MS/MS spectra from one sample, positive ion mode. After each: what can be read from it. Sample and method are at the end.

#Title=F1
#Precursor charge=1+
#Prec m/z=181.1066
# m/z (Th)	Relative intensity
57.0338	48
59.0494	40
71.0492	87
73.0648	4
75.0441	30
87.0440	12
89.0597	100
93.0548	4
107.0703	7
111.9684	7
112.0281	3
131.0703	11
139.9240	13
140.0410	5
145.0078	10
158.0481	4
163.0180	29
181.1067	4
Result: Likely formula C7H16O5 ([M+H]+, ion C7H17O5+). Class: Glycerolipids. RT 1.9 min.
Fragment ions: 181.1067: C7H17O5+ precursor; 131.0703: C6H11O3+; 107.0703: C4H11O3+; 93.0548: C3H9O3+; 89.0597: C4H9O2+; 87.0440: C4H7O2+; 75.0441: C3H7O2+; 73.0648: C4H9O+; 71.0492: C4H7O+; 59.0494: C3H7O+; 57.0338: C3H5O+
Chance of each structure for C7H16O5 [M+H]+: 3-(2-hydroxy-3-methoxypropoxy)propane-1,2-diol, COCC(O)COCC(O)CO, p=16%; 3-[(2S)-3-hydroxy-2-methoxypropoxy]propane-1,2-diol, COC(CO)COCC(O)CO, p=12%; COCC(CO)OC(CO)CO (in silico), p=5%; 2-(2-hydroxy-3-methoxypropoxy)propane-1,3-diol, COCC(O)COC(CO)CO, p=4%; none of these, p=63%

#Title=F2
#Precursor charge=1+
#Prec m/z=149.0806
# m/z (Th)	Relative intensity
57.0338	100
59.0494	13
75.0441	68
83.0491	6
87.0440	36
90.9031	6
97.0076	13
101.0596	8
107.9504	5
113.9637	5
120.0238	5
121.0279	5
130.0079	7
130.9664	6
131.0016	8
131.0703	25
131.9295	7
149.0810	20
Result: Ion formula C6H13O4+; adduct and structure open. RT 2.0 min.
Fragment ions: 149.0810: C6H13O4+ precursor; 131.0703: C6H11O3+; 101.0596: C5H9O2+; 87.0440: C4H7O2+; 83.0491: C5H7O+; 75.0441: C3H7O2+; 59.0494: C3H7O+; 57.0338: C3H5O+

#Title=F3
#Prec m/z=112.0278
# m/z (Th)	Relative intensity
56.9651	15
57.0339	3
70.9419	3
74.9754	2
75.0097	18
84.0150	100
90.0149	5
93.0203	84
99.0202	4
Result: Unknown. RT 2.1 min.

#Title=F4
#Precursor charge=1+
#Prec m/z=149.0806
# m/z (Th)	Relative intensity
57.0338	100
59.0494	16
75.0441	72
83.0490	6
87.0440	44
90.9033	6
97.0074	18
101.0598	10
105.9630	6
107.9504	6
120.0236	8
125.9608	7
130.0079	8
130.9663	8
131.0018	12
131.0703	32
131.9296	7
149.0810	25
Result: Ion formula C6H13O4+; adduct and structure open. RT 2.1 min.
Fragment ions: 149.0810: C6H13O4+ precursor; 131.0703: C6H11O3+; 101.0598: C5H9O2+; 87.0440: C4H7O2+; 83.0490: C5H7O+; 75.0441: C3H7O2+; 59.0494: C3H7O+; 57.0338: C3H5O+

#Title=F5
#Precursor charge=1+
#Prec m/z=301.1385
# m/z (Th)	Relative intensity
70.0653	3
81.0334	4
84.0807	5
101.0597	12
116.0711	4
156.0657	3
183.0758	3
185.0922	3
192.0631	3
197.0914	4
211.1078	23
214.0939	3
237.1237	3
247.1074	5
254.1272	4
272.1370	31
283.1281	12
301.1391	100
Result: Likely formula C13H20N2O6 ([M+H]+, ion C13H21N2O6+). RT 2.1 min.
Fragment ions: 301.1391: C13H21N2O6+ precursor; 283.1281: C13H19N2O5+; 272.1370: C12H20N2O5+•; 247.1074: C13H15N2O3+; 237.1237: C12H17N2O3+; 211.1078: C10H15N2O3+; 197.0914: C9H13N2O3+; 185.0922: C8H13N2O3+; 183.0758: C8H11N2O3+; 156.0657: C7H10NO3+; 116.0711: C5H10NO2+; 101.0597: C5H9O2+; 84.0807: C5H10N+; 81.0334: C5H5O+; 70.0653: C4H8N+

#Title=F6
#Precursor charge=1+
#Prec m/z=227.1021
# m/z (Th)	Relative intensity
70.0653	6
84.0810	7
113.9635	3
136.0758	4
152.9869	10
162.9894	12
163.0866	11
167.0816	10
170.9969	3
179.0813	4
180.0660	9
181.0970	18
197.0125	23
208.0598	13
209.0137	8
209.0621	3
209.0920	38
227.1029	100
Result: Ion formula C10H15N2O4+; adduct and structure open. RT 2.1 min.
Fragment ions: 227.1029: C10H15N2O4+ precursor; 209.0920: C10H13N2O3+; 181.0970: C9H13N2O2+; 180.0660: C9H10NO3+; 179.0813: C9H11N2O2+; 167.0816: C8H11N2O2+; 163.0866: C9H11N2O+; 136.0758: C8H10NO+; 84.0810: C5H10N+; 70.0653: C4H8N+
Chance of each structure for C10H14N2O4 [M+H]+: O=C(O)CCC1=NCC(CCC(=O)O)=NC1, p=5%; Cyclo(Pro-Glu), O=C(O)CCC1NC(=O)C2CCCN2C1=O, p=5%; none of these, p=90%

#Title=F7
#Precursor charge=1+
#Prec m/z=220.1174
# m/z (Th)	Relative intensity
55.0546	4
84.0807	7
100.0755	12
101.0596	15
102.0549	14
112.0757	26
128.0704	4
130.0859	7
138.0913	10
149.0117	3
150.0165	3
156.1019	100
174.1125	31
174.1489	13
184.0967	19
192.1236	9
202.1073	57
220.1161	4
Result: Likely formula C9H17NO5 ([M+H]+, ion C9H18NO5+). RT 2.2 min.
Fragment ions: 220.1161: C9H18NO5+ precursor; 202.1073: C9H16NO4+; 192.1236: C8H18NO4+; 184.0967: C9H14NO3+; 174.1125: C8H16NO3+; 156.1019: C8H14NO2+; 138.0913: C8H12NO+; 130.0859: C6H12NO2+; 128.0704: C6H10NO2+; 112.0757: C6H10NO+; 102.0549: C4H8NO2+; 101.0596: C5H9O2+; 100.0755: C5H10NO+; 84.0807: C5H10N+

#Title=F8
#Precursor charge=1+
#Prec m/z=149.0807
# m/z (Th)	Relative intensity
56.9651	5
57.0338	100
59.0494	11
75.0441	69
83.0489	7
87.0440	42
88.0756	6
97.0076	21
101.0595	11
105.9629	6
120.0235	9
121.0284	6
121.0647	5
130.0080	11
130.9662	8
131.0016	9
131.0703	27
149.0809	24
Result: Ion formula C6H13O4+; adduct and structure open. RT 2.2 min.
Fragment ions: 149.0809: C6H13O4+ precursor; 131.0703: C6H11O3+; 101.0595: C5H9O2+; 87.0440: C4H7O2+; 83.0489: C5H7O+; 75.0441: C3H7O2+; 59.0494: C3H7O+; 57.0338: C3H5O+

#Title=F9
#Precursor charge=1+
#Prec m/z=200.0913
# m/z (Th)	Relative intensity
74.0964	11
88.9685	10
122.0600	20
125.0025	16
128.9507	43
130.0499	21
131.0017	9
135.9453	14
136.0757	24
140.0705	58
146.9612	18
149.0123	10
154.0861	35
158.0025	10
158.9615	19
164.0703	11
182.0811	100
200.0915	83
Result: Ion formula C9H14NO4+; adduct and structure open. RT 2.3 min.
Fragment ions: 200.0915: C9H14NO4+ precursor; 182.0811: C9H12NO3+; 164.0703: C9H10NO2+; 154.0861: C8H12NO2+; 140.0705: C7H10NO2+; 136.0757: C8H10NO+; 130.0499: C5H8NO3+; 122.0600: C7H8NO+

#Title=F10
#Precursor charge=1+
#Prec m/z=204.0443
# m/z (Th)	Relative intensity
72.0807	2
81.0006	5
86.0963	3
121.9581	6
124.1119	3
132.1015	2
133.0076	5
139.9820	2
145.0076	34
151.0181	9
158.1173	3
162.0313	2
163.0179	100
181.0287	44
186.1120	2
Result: No annotation. RT 2.3 min.

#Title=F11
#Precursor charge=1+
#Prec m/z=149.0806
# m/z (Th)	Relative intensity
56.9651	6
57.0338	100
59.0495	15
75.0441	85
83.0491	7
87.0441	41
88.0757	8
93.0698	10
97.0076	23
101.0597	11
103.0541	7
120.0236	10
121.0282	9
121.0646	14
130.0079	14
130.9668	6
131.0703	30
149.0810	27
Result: Ion formula C6H13O4+; adduct and structure open. RT 2.3 min.
Fragment ions: 149.0810: C6H13O4+ precursor; 131.0703: C6H11O3+; 101.0597: C5H9O2+; 87.0441: C4H7O2+; 83.0491: C5H7O+; 75.0441: C3H7O2+; 59.0495: C3H7O+; 57.0338: C3H5O+

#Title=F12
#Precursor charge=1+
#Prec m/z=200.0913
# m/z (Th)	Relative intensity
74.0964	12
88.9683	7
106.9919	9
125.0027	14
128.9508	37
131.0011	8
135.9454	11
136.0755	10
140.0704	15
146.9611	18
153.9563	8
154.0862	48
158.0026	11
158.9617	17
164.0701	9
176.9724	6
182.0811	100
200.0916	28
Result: Ion formula C9H14NO4+; adduct and structure open. RT 2.4 min.
Fragment ions: 200.0916: C9H14NO4+ precursor; 182.0811: C9H12NO3+; 164.0701: C9H10NO2+; 154.0862: C8H12NO2+; 140.0704: C7H10NO2+; 136.0755: C8H10NO+

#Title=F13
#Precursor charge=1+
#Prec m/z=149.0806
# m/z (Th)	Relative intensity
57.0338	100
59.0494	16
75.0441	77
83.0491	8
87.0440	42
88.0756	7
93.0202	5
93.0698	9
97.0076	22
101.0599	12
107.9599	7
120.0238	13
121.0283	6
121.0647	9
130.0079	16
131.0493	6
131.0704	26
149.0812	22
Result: Ion formula C6H13O4+; adduct and structure open. RT 2.4 min.
Fragment ions: 149.0812: C6H13O4+ precursor; 131.0704: C6H11O3+; 101.0599: C5H9O2+; 87.0440: C4H7O2+; 83.0491: C5H7O+; 75.0441: C3H7O2+; 59.0494: C3H7O+; 57.0338: C3H5O+

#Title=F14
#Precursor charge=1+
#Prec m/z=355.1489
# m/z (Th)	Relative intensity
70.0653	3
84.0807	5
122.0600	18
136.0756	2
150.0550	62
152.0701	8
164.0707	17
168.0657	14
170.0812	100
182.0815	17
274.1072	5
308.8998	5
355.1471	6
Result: Likely formula C16H22N2O7 ([M+H]+, ion C16H23N2O7+). RT 2.4 min.
Fragment ions: 355.1471: C16H23N2O7+ precursor; 274.1072: C15H16NO4+; 182.0815: C9H12NO3+; 170.0812: C8H12NO3+; 168.0657: C8H10NO3+; 164.0707: C9H10NO2+; 152.0701: C8H10NO2+; 150.0550: C8H8NO2+; 122.0600: C7H8NO+; 84.0807: C5H10N+

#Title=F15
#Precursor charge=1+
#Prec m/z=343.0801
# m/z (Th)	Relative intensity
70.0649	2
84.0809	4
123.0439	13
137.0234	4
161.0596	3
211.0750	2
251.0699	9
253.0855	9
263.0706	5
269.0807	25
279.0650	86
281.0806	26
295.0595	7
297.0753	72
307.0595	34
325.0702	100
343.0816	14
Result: Ion formula C18H15O7+; adduct and structure open. RT 2.5 min.
Fragment ions: 343.0816: C18H15O7+ precursor; 325.0702: C18H13O6+; 307.0595: C18H11O5+; 297.0753: C17H13O5+; 295.0595: C17H11O5+; 281.0806: C17H13O4+; 279.0650: C17H11O4+; 269.0807: C16H13O4+; 263.0706: C17H11O3+; 253.0855: C16H13O3+; 251.0699: C16H11O3+; 137.0234: C7H5O3+; 123.0439: C7H7O2+

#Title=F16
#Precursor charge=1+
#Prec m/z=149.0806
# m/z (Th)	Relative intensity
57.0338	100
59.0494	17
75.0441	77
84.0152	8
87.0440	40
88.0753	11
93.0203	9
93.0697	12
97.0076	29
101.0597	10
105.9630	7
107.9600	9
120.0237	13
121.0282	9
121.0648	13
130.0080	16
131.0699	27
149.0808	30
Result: Ion formula C6H13O4+; adduct and structure open. RT 2.5 min.
Fragment ions: 149.0808: C6H13O4+ precursor; 131.0699: C6H11O3+; 101.0597: C5H9O2+; 87.0440: C4H7O2+; 75.0441: C3H7O2+; 59.0494: C3H7O+; 57.0338: C3H5O+

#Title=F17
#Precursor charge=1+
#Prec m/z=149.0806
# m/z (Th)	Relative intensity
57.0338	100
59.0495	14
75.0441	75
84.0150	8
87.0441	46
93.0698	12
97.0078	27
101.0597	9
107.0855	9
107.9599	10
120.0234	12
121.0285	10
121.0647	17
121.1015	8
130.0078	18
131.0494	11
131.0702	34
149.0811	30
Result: Ion formula C6H13O4+; adduct and structure open. RT 2.6 min.
Fragment ions: 149.0811: C6H13O4+ precursor; 131.0702: C6H11O3+; 101.0597: C5H9O2+; 87.0441: C4H7O2+; 75.0441: C3H7O2+; 59.0495: C3H7O+; 57.0338: C3H5O+

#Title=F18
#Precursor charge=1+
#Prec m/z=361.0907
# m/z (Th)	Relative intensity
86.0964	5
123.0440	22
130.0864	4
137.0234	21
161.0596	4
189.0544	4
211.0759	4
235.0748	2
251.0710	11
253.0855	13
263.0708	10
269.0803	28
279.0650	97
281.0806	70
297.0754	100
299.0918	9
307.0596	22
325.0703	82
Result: Ion formula C18H17O8+; adduct and structure open. RT 2.6 min.
Fragment ions: 325.0703: C18H13O6+; 307.0596: C18H11O5+; 299.0918: C17H15O5+; 297.0754: C17H13O5+; 281.0806: C17H13O4+; 279.0650: C17H11O4+; 269.0803: C16H13O4+; 263.0708: C17H11O3+; 253.0855: C16H13O3+; 251.0710: C16H11O3+; 211.0759: C14H11O2+; 189.0544: C11H9O3+; 161.0596: C10H9O2+; 137.0234: C7H5O3+; 123.0440: C7H7O2+

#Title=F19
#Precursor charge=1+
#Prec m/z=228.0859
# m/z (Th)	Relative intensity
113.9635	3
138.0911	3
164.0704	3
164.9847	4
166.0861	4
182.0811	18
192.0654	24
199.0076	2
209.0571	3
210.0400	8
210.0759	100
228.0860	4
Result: Likely formula C10H13NO5 ([M+H]+, ion C10H14NO5+). RT 2.6 min.
Fragment ions: 228.0860: C10H14NO5+ precursor; 210.0759: C10H12NO4+; 192.0654: C10H10NO3+; 182.0811: C9H12NO3+; 166.0861: C9H12NO2+

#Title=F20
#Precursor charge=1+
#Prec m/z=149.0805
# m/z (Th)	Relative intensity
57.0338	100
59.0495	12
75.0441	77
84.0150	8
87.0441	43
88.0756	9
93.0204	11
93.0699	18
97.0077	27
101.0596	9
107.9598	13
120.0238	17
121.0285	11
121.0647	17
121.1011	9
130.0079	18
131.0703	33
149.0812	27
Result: Ion formula C6H13O4+; adduct and structure open. RT 2.7 min.
Fragment ions: 149.0812: C6H13O4+ precursor; 131.0703: C6H11O3+; 101.0596: C5H9O2+; 87.0441: C4H7O2+; 75.0441: C3H7O2+; 59.0495: C3H7O+; 57.0338: C3H5O+

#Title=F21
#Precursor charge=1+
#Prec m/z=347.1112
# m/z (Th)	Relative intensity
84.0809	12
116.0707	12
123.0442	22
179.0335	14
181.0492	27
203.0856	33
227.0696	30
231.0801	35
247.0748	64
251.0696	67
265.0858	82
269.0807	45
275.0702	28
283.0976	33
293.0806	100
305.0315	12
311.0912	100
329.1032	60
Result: C18H19O7+ fits the precursor and fragments; [M+H]+ of C18H18O7. Structure not assigned. RT 2.7 min.
Fragment ions: 311.0912: C18H15O5+; 293.0806: C18H13O4+; 275.0702: C18H11O3+; 269.0807: C16H13O4+; 265.0858: C17H13O3+; 251.0696: C16H11O3+; 247.0748: C17H11O2+; 231.0801: C17H11O+; 227.0696: C14H11O3+; 203.0856: C16H11+; 181.0492: C9H9O4+; 179.0335: C9H7O4+; 123.0442: C7H7O2+

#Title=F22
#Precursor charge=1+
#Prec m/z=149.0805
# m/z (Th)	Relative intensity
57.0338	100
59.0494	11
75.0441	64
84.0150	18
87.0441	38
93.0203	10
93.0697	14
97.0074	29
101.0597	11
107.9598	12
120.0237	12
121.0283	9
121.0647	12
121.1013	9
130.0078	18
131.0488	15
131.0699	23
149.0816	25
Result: Ion formula C6H13O4+; adduct and structure open. RT 2.8 min.
Fragment ions: 149.0816: C6H13O4+ precursor; 131.0699: C6H11O3+; 101.0597: C5H9O2+; 87.0441: C4H7O2+; 75.0441: C3H7O2+; 59.0494: C3H7O+; 57.0338: C3H5O+

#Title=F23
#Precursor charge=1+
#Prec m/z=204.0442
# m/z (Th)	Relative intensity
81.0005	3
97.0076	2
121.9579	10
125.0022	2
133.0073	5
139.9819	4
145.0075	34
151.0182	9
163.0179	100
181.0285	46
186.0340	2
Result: No confident match or formula. RT 2.8 min.

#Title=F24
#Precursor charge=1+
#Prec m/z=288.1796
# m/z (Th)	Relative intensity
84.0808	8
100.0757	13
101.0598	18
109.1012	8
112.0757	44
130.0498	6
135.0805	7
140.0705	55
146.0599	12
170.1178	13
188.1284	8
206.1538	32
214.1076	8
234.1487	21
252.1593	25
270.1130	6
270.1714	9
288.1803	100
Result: Likely formula C14H25NO5 ([M+H]+, ion C14H26NO5+). RT 2.8 min.
Fragment ions: 288.1803: C14H26NO5+ precursor; 252.1593: C14H22NO3+; 234.1487: C14H20NO2+; 214.1076: C10H16NO4+; 206.1538: C13H20NO+; 188.1284: C9H18NO3+; 170.1178: C9H16NO2+; 146.0599: C9H8NO+; 140.0705: C7H10NO2+; 135.0805: C9H11O+; 130.0498: C5H8NO3+; 112.0757: C6H10NO+; 109.1012: C8H13+; 101.0598: C5H9O2+; 100.0757: C5H10NO+; 84.0808: C5H10N+

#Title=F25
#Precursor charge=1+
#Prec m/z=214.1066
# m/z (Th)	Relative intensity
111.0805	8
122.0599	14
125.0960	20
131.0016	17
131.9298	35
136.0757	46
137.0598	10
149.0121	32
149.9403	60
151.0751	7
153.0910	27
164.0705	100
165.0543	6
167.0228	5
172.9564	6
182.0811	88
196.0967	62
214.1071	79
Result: Likely formula C10H15NO4 ([M+H]+, ion C10H16NO4+). RT 2.9 min.
Fragment ions: 214.1071: C10H16NO4+ precursor; 196.0967: C10H14NO3+; 182.0811: C9H12NO3+; 165.0543: C9H9O3+; 164.0705: C9H10NO2+; 153.0910: C9H13O2+; 151.0751: C9H11O2+; 137.0598: C8H9O2+; 136.0757: C8H10NO+; 125.0960: C8H13O+; 122.0599: C7H8NO+; 111.0805: C7H11O+

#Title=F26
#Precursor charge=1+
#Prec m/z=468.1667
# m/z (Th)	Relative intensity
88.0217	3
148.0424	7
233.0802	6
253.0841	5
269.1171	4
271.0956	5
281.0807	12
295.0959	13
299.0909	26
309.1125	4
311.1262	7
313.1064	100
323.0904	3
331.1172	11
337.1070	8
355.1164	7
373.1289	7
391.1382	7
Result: Unassigned. RT 2.9 min.

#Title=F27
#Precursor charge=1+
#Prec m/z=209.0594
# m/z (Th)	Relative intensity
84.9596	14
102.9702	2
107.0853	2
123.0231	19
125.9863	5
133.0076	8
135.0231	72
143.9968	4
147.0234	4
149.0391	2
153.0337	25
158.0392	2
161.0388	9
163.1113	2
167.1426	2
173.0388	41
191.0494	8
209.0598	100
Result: Precursor ion composition C14H9O2+; no structure assigned. RT 3.0 min.

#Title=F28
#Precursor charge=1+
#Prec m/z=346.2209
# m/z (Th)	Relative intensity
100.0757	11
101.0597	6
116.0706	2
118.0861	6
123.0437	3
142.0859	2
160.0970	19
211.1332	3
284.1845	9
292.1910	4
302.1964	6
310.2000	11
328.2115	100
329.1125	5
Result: Likely formula C17H31NO6 ([M+H]+, ion C17H32NO6+). RT 3.2 min.
Fragment ions: 328.2115: C17H30NO5+; 302.1964: C15H28NO5+; 292.1910: C17H26NO3+; 284.1845: C15H26NO4+; 160.0970: C7H14NO3+; 118.0861: C5H12NO2+; 101.0597: C5H9O2+; 100.0757: C5H10NO+

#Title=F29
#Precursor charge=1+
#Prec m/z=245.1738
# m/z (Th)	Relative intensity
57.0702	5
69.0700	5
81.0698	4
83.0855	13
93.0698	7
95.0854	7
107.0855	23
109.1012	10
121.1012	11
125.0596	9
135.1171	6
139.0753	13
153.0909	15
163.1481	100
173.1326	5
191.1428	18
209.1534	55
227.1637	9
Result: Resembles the [M+H]+ spectrum of 3-hydroxylauric acid (CCCCCCCCCC(O)CC(=O)O, m/z 217.1798); the precursor differs by +CO. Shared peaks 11, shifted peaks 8. Ion C13H25O4+, neutral C13H24O4. The scaffold is a hypothesis. RT 3.5 min.
Fragment ions: 227.1637: C13H23O3+; 209.1534: C13H21O2+; 191.1428: C13H19O+; 163.1481: C12H19+; 135.1171: C10H15+; 125.0596: C7H9O2+; 121.1012: C9H13+; 109.1012: C8H13+; 107.0855: C8H11+; 95.0854: C7H11+; 93.0698: C7H9+; 83.0855: C6H11+; 81.0698: C6H9+

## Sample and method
Sample origin: Equus quagga boehmi
Acquired on: Q Exactive
Preparation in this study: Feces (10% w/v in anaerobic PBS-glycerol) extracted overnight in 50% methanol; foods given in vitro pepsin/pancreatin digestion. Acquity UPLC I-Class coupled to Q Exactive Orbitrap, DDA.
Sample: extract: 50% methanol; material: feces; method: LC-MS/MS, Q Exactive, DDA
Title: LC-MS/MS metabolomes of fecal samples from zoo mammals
